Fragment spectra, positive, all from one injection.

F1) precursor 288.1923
peak_list = [(60.045, 5, "C2H6NO+"), (70.066, 18, "C4H8N+"), (72.081, 100, "C4H10N+"), (74.060, 12, "C3H8NO+"), (84.045, 12, "C4H6NO+"), (84.081, 32, "C5H10N+"), (84.960, 10), (86.097, 59, "C5H12N+"), (100.076, 9, "C5H10NO+"), (110.072, 6, "C5H8N3+"), (116.071, 6, "C5H10NO2+"), (118.087, 7, "C5H12NO2+"), (120.081, 18, "C8H10N+"), (129.103, 12, "C6H13N2O+"), (130.087, 19, "C6H12NO2+"), (131.082, 10, "C5H11N2O2+"), (132.102, 7, "C6H14NO2+"), (143.119, 97, "C7H15N2O+"), (144.122, 10), (147.113, 13, "C6H15N2O2+"), (159.077, 14, "C6H11N2O3+"), (165.055, 8), (171.113, 35, "C8H15N2O2+"), (173.129, 7, "C8H17N2O2+"), (175.119, 5), (192.034, 6), (192.912, 7), (235.061, 6), (244.118, 10), (248.901, 10), (261.055, 50), (266.911, 7), (270.080, 14), (271.083, 7), (271.108, 8), (279.066, 13)]
Annotation: C13H26N3O4+; most likely C13H25N3O4 as [M+H]+. No structure assigned. Retention time: 1.0 min.
Structure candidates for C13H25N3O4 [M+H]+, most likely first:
Ala-Val-Val, CC(N)C(=O)NC(C(=O)NC(C(=O)O)C(C)C)C(C)C (35%)
Val-Ala-Val, CC(NC(=O)C(N)C(C)C)C(=O)NC(C(=O)O)C(C)C (4%)
something else (61%)

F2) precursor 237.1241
peak_list = [(56.050, 1), (70.066, 2), (72.081, 1), (82.065, 1), (84.045, 1), (84.081, 3), (86.097, 5, "C5H12N+"), (89.060, 2), (104.053, 2), (114.055, 1), (114.092, 1), (120.081, 89, "C8H10N+"), (121.085, 8), (129.103, 1), (130.087, 1), (131.050, 2), (142.050, 2), (146.060, 1), (147.069, 1), (147.113, 1), (148.076, 2), (149.060, 3), (154.942, 1), (159.065, 6), (160.069, 2), (166.087, 100, "C9H12NO2+ (loss of C3H5NO)"), (167.090, 11), (172.953, 3), (175.119, 1), (191.119, 6, "C11H15N2O+ (loss of CH2O2)"), (192.066, 19, "C10H10NO3+ (loss of C2H7N)"), (192.103, 2), (193.070, 1), (221.129, 2), (237.124, 6, "C12H17N2O3+ (precursor)")]
Annotation: The ion is C12H17N2O3+. Class: Carboxylic acids and derivatives. Retention time: 1.0 min.
Structure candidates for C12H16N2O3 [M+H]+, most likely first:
Ala-phe, CC(N)C(=O)NC(Cc1ccccc1)C(=O)O (29%)
2-(ethylcarbamoylamino)-3-phenylpropanoic acid, CCNC(=O)NC(Cc1ccccc1)C(=O)O (8%)
beta-Ala-Phe, NCCC(=O)NC(Cc1ccccc1)C(=O)O (3%)
something else (60%)

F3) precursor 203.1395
peak_list = [(60.045, 26, "C2H6NO+"), (70.066, 9, "C4H8N+"), (72.081, 19, "C4H10N+"), (84.045, 30, "C4H6NO+"), (84.081, 35, "C5H10N+"), (84.960, 14), (86.097, 77, "C5H12N+"), (96.045, 9, "C5H6NO+"), (97.029, 6, "C5H5O2+"), (98.060, 13, "C5H8NO+"), (112.076, 6, "C6H10NO+ (loss of C3H9NO2)"), (114.067, 6), (116.071, 7, "C5H10NO2+ (loss of C4H9NO)"), (120.081, 100, "C8H10N+ (loss of CH9NO3)"), (121.085, 7), (126.056, 61, "C6H8NO2+ (loss of C3H11NO)"), (127.039, 8), (128.951, 6), (129.103, 20, "C6H13N2O+ (loss of C3H6O2)"), (130.087, 20, "C6H12NO2+ (loss of C3H7NO)"), (132.103, 40, "C6H14NO2+ (loss of C3H5NO)"), (138.056, 41), (139.983, 19), (143.997, 7), (144.066, 24, "C6H10NO3+ (loss of C3H9N)"), (146.962, 6), (147.113, 17, "C6H15N2O2+ (loss of C3H4O)"), (156.102, 8, "C8H14NO2+ (loss of CH5NO)"), (158.118, 7, "C8H16NO2+ (loss of CH3NO)"), (162.008, 11), (162.076, 10), (163.941, 14), (168.066, 7), (181.952, 8), (186.077, 7), (186.113, 9, "C9H16NO3+ (loss of NH3)")]
Annotation: The ion is C9H19N2O3+. Retention time: 0.9 min.

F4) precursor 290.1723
peak_list = [(60.045, 22, "C2H6NO+"), (70.066, 13, "C4H8N+"), (72.081, 16, "C4H10N+"), (74.060, 9, "C3H8NO+"), (83.061, 7, "C4H7N2+"), (84.045, 5, "C4H6NO+"), (84.081, 21, "C5H10N+"), (84.960, 5), (86.060, 16, "C4H8NO+"), (86.097, 70, "C5H12N+"), (87.056, 12, "C3H7N2O+"), (102.055, 4), (110.072, 5, "C5H8N3+"), (113.071, 10, "C5H9N2O+"), (116.071, 5, "C5H10NO2+"), (120.081, 7, "C8H10N+"), (129.103, 5, "C6H13N2O+"), (130.087, 8, "C6H12NO2+"), (131.082, 100, "C5H11N2O2+"), (132.066, 14, "C5H10NO3+"), (132.103, 44, "C6H14NO2+"), (136.076, 4, "C8H10NO+"), (143.119, 8, "C7H15N2O+"), (147.113, 5, "C6H15N2O2+"), (159.077, 61, "C6H11N2O3+"), (160.080, 5), (173.129, 5, "C8H17N2O2+"), (174.901, 4), (188.071, 5), (192.912, 6), (203.140, 6, "C9H19N2O3+ (loss of C3H5NO2)"), (219.134, 14, "C9H19N2O4+ (loss of C3H5NO)"), (245.150, 5, "C11H21N2O4+ (loss of CH3NO)"), (247.181, 4), (248.901, 9), (266.912, 5)]
Annotation: C12H24N3O5+; most likely C12H23N3O5 as [M+H]+. No structure assigned. Class: Carboxylic acids and derivatives. Retention time: 0.9 min.
Structure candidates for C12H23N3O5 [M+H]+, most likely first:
Thr-Gly-Leu, CC(C)CC(NC(=O)CNC(=O)C(N)C(C)O)C(=O)O (28%)
Thr-Gly-Ile, CCC(C)C(NC(=O)CNC(=O)C(N)C(C)O)C(=O)O (13%)
something else (59%)

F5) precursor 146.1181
peak_list = [(72.081, 2), (84.045, 12, "C4H6NO+ (loss of C3H10O)"), (84.081, 13, "C5H10N+ (loss of C2H6O2)"), (86.097, 100, "C5H12N+ (loss of C2H4O2)"), (87.100, 6), (97.008, 1), (100.112, 4), (102.055, 4), (123.965, 6), (130.051, 5), (130.087, 6, "C6H12NO2+ (loss of CH4)"), (146.118, 5, "C7H16NO2+ (precursor)")]
Annotation: The ion is C7H16NO2+. Class: Carboxylic acids and derivatives. Retention time: 0.9 min.

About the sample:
Sample origin: Mus musculus
Mass spectrometer: Q-Exactive
Run details: material: feces
Data set: assorted dataset
